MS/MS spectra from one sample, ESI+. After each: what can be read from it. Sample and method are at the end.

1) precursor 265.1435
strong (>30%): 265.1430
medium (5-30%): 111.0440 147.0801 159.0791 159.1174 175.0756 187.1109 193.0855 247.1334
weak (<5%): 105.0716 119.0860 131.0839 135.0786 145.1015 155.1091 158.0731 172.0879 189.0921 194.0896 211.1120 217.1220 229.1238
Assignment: The ion is C15H21O4+. Confidence 1.00. It comes off at 140 s.

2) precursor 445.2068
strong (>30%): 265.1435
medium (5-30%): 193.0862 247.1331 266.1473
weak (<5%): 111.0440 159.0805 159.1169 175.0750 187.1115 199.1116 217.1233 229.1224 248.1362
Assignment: Level 2: C21H32O10 | [M+H]+ | CC(C=CC1(O)C2(C)COC1(C)CC(OC1OC(CO)C(O)C(O)C1O)C2)=CC(=O)O Isomers are not excluded. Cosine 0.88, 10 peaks. It comes off at 140 s.

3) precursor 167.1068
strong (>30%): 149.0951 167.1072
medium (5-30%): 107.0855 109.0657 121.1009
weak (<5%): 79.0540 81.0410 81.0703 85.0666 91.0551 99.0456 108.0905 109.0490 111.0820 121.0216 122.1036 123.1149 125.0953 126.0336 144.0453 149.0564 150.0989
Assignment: Likely formula C10H14O2 ([M+H]+, ion C10H15O2+). Confidence 0.90. It comes off at 146 s.
Candidates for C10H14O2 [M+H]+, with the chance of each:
0.47 Camphorquinone, CC12CCC(C(=O)C1=O)C2(C)C
0.06 (5,5-dimethylcyclohexa-1,3-dien-1-yl) acetate, CC(=O)OC1=CC=CC(C)(C)C1
0.05 Oxocamphor, CC1(C)C2CCC1(C=O)C(=O)C2
0.04 2-cyclopentyl-2-methylfuran-3-one, CC1(C2CCCC2)OC=CC1=O
0.38 none of these

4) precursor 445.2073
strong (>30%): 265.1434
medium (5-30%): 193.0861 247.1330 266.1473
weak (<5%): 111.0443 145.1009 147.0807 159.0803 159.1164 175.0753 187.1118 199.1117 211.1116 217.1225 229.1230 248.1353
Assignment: C21H32O10, [M+H]+, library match (level 2). SMILES CC(C=CC1(O)C2(C)COC1(C)CC(OC1OC(CO)C(O)C(O)C1O)C2)=CC(=O)O A positional isomer or stereoisomer could give the same spectrum. It comes off at 141 s.

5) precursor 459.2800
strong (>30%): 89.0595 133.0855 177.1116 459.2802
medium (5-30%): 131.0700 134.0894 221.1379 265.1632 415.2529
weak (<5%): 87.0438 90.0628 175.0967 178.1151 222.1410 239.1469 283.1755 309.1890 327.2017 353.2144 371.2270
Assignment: [M+H]+ of decaethylene glycol (C20H42O11); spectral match. OCCOCCOCCOCCOCCOCCOCCOCCOCCOCCO Isomers are not excluded. It comes off at 151 s.

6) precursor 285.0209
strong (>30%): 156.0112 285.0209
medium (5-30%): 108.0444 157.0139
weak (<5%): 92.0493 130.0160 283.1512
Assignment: Sulfachloropyridazine, Nc1ccc(S(=O)(=O)Nc2ccc(Cl)nn2)cc1; C10H9ClN4O2S, [M+H]+. No standard was run. Confidence 0.91. It comes off at 149 s.
Candidates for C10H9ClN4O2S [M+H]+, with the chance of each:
0.91 Sulfachloropyridazine, Nc1ccc(S(=O)(=O)Nc2ccc(Cl)nn2)cc1
0.04 Sulfaclozine, Nc1ccc(S(=O)(=O)Nc2cncc(Cl)n2)cc1
0.05 none of these

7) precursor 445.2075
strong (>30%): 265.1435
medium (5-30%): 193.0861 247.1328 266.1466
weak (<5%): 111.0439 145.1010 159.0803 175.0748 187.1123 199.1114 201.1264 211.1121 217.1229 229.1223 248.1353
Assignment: Level 2: C21H32O10 | [M+H]+ | CC(C=CC1(O)C2(C)COC1(C)CC(OC1OC(CO)C(O)C(O)C1O)C2)=CC(=O)O Regioisomers cannot be ruled out by MS2. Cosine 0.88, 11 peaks. It comes off at 139 s.

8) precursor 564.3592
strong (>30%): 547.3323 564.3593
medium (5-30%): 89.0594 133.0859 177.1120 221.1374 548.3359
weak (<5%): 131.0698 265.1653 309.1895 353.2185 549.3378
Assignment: [M+NH4]+ of C24H50O13. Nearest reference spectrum dodecaethylene glycol, O(CCO)CCOCCOCCOCCOCCOCCOCCOCCOCCOCCOCCO; the fit is partial, so an isomer is as likely. It comes off at 162 s.

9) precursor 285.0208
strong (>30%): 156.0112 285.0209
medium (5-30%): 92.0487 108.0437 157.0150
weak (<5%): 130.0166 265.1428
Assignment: Sulfachloropyridazine, Nc1ccc(S(=O)(=O)Nc2ccc(Cl)nn2)cc1; C10H9ClN4O2S, [M+H]+. No standard was run. Confidence 0.91. It comes off at 151 s.
Candidates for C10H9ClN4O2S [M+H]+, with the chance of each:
0.91 Sulfachloropyridazine, Nc1ccc(S(=O)(=O)Nc2ccc(Cl)nn2)cc1
0.04 Sulfaclozine, Nc1ccc(S(=O)(=O)Nc2cncc(Cl)n2)cc1
0.05 none of these

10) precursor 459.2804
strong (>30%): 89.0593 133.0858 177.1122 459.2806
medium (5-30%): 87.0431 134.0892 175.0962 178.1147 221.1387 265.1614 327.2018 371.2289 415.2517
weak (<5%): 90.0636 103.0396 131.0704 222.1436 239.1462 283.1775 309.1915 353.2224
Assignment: Level 2: decaethylene glycol | C20H42O11 | [M+H]+ | OCCOCCOCCOCCOCCOCCOCCOCCOCCOCCO. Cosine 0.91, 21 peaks. It comes off at 152 s.

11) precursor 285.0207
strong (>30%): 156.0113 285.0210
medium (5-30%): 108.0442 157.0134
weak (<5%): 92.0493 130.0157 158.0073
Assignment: Sulfachloropyridazine, Nc1ccc(S(=O)(=O)Nc2ccc(Cl)nn2)cc1; C10H9ClN4O2S, [M+H]+. No standard was run. Confidence 0.91. It comes off at 150 s.
Candidates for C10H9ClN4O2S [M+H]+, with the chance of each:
0.91 Sulfachloropyridazine, Nc1ccc(S(=O)(=O)Nc2ccc(Cl)nn2)cc1
0.04 Sulfaclozine, Nc1ccc(S(=O)(=O)Nc2cncc(Cl)n2)cc1
0.05 none of these

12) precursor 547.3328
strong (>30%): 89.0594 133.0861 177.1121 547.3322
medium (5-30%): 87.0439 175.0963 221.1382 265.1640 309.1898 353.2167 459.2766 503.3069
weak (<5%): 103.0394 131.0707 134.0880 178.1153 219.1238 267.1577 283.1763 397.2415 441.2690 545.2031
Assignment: The ion is C24H51O13+. Confidence 0.99. It comes off at 162 s.

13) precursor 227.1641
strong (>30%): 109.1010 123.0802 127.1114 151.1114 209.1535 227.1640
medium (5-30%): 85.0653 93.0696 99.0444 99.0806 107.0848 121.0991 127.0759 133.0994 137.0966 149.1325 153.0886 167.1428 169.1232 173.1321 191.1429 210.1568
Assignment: Likely formula C13H22O3 ([M+H]+, ion C13H23O3+). Confidence 0.91. It comes off at 166 s.
Candidates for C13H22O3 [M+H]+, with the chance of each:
0.19 6,6-dimethyl-2,5,10-undecanetrione, CC(=O)CCCC(C)(C)C(=O)CCC(C)=O
0.81 none of these

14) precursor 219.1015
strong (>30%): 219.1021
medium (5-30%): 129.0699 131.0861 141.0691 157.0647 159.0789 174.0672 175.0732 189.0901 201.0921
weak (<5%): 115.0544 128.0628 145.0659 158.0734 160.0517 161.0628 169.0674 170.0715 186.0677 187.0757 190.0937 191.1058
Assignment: The ion is C13H15O3+. Confidence 1.00. It comes off at 154 s.

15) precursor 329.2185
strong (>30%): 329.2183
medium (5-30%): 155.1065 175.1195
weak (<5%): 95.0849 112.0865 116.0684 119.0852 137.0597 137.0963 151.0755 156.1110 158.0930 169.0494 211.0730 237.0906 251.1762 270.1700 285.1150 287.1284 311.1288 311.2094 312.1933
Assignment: Likely formula C15H28N4O4 ([M+H]+, ion C15H29N4O4+). Confidence 0.97. It comes off at 161 s.

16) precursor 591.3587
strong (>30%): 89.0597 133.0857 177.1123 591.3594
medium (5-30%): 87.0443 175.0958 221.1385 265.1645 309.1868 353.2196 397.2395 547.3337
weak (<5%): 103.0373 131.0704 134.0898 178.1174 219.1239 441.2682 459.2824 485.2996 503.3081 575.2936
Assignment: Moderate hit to HO-PEG13-OH, OCCOCCOCCOCCOCCOCCOCCOCCOCCOCCOCCOCCOCCO; C26H54O14 as [M+H]+. The formula is firmer than the structure. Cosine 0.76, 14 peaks. It comes off at 167 s.

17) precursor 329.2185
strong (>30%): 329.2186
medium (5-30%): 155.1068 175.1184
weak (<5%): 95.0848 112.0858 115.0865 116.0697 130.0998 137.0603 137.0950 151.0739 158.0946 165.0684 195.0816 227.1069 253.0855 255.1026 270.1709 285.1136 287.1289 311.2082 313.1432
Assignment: Likely formula C15H28N4O4 ([M+H]+, ion C15H29N4O4+). Confidence 0.96. It comes off at 162 s.

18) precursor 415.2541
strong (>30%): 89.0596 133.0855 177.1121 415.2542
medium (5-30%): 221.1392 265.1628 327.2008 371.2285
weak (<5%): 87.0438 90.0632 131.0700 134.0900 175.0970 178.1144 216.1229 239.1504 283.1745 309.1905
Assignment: [M+H]+ of Nonaethylene glycol (C18H38O10); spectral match. O(CCO)CCOCCOCCOCCOCCOCCOCCOCCO. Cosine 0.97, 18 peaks. It comes off at 144 s.

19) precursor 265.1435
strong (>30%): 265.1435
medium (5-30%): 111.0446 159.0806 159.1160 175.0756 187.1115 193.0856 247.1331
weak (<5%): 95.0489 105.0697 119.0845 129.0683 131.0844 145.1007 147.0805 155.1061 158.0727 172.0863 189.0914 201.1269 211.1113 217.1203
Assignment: The ion is C15H21O4+. Confidence 1.00. It comes off at 141 s.

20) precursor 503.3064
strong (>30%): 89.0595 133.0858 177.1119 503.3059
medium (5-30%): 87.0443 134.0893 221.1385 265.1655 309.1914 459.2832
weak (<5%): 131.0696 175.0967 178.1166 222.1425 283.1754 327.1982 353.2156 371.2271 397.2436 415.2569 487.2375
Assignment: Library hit: undecaethylene glycol; C22H46O12; [M+H]+; OCCOCCOCCOCCOCCOCCOCCOCCOCCOCCOCCO. No standard was run, so an isomer is possible. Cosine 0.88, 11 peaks. It comes off at 157 s.
